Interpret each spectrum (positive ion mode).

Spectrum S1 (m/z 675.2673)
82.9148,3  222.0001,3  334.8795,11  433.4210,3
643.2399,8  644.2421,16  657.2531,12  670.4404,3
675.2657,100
Not annotated. Elutes at 6.8 min.

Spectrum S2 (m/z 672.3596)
57.0341,4 [C3H5O+]  69.0341,8 [C4H5O+]  85.0289,93 [C4H5O2+]  91.0391,5 [C3H7O3+]
97.0286,18 [C5H5O2+]  109.0288,7 [C6H5O2+]  127.0389,51 [C6H7O3+]  144.0656,6
145.0494,100 [C6H9O4+]  163.0595,26 [C6H11O5+]  163.1116,52 [C11H15O+]  203.1426,44 [C14H19O+]
258.8885,4  285.2211,72 [C20H29O+]  313.2156,44 [C21H29O2+]  324.1268,6
331.2263,62 [C21H31O3+]  557.6348,4
Ion C33H54NO13+, likely [M+NH4]+ of C33H50O13; structure open. Elutes at 6.9 min.

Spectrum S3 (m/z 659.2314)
75.9339,5  189.0516,6 [C9H10NaO3+]  216.0757,25 [C11H13NaO3+•]  217.0833,14 [C11H14NaO3+]
224.8185,5  226.8342,5  334.8560,11  334.8953,14
407.1294,15 [C18H24NaO9+]  411.1768,79 [C22H28NaO6+]  421.1466,19 [C19H26NaO9+]  451.1202,17 [C19H24NaO11+]
465.1388,8 [C22H25O11+]  573.2294,30 [C28H38NaO11+ (loss of C3H2O3)]  606.1782,6  615.2406,61 [C30H40NaO12+ (loss of CO2)]
659.2293,100 [C31H40NaO14+ precursor]
Ion C31H40NaO14+, likely [M+Na]+ of C31H40O14; structure open. Class: Benzene and substituted derivatives. Elutes at 7.0 min.

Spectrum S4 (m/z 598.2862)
85.0288,20 [C4H5O2+]  97.0288,9 [C5H5O2+]  105.0186,20 [C3H5O4+]  109.0286,13 [C6H5O2+]
127.0391,36 [C6H7O3+]  145.0492,15 [C6H9O4+]  159.0286,8 [C6H7O5+]  165.0544,7 [C9H9O3+]
227.1436,15 [C16H19O+]  231.0483,7  269.1895,100 [C19H25O+]  273.1474,28 [C17H21O3+]
287.2006,46 [C19H27O2+]  291.1582,14 [C17H23O4+]  297.1849,7 [C20H25O2+]  315.1945,97 [C20H27O3+]
333.2040,25  495.7623,6
Ion C29H44NO12+, likely [M+NH4]+ of C29H40O12; structure open. Class: Prenol lipids. Elutes at 7.1 min.

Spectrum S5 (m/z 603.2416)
80.1006,4  82.8944,4  89.9716,4  101.8525,5
109.1015,6 [C8H13+]  181.1300,4  227.0526,9 [C8H12NaO6+]  230.9658,4
246.8070,4  271.0414,54 [C9H12NaO8+]  334.8468,6  334.8836,16
334.9394,5  355.1869,26 [C20H28NaO4+]  445.1453,12 [C21H26NaO9+]  525.2175,5
559.2529,13 [C28H40NaO10+ (loss of CO2)]  603.2400,100 [C29H40NaO12+ precursor]
The ion is C29H40NaO12+. Elutes at 7.1 min.

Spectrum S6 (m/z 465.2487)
81.0705,4  85.0289,24 [C4H5O2+]  97.0289,4  127.0389,10 [C6H7O3+]
145.0496,6 [C6H9O4+]  147.0802,11 [C10H11O+]  173.0962,15 [C12H13O+]  185.0960,5 [C13H13O+]
187.1116,27 [C13H15O+]  197.0958,5 [C14H13O+]  199.1119,6 [C14H15O+]  211.1112,9 [C15H15O+]
225.1274,5 [C16H17O+]  241.1593,3  255.1743,5 [C18H23O+]  267.1741,100 [C19H23O+]
285.1846,48 [C19H25O2+]  303.1949,12 [C19H27O3+]
Ion C25H37O8+, likely [M+H]+ of C25H36O8; structure open. Elutes at 7.1 min.

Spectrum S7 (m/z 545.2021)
85.0290,5 [C4H5O2+]  110.0826,3  127.9826,4  137.0597,28 [C8H9O2+]
161.0595,48 [C10H9O2+]  199.0750,10 [C13H11O2+]  207.2247,3  231.0813,4
259.0741,4 [C18H11O2+]  260.0824,4  263.1063,4 [C18H15O2+]  291.1013,100 [C19H15O3+]
291.1339,6  292.1088,3  323.1272,73 [C20H19O4+]  334.9172,5
514.9580,3  517.1591,3
The ion is C28H33O11+. Class: 2-arylbenzofuran flavonoids. Elutes at 7.3 min.

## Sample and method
Organism or sample type: Fraxinus pennsylvanica
Instrument: Orbitrap Fusion
Sample: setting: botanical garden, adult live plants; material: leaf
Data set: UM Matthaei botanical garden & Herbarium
Keywords: Plant peptides
Accession: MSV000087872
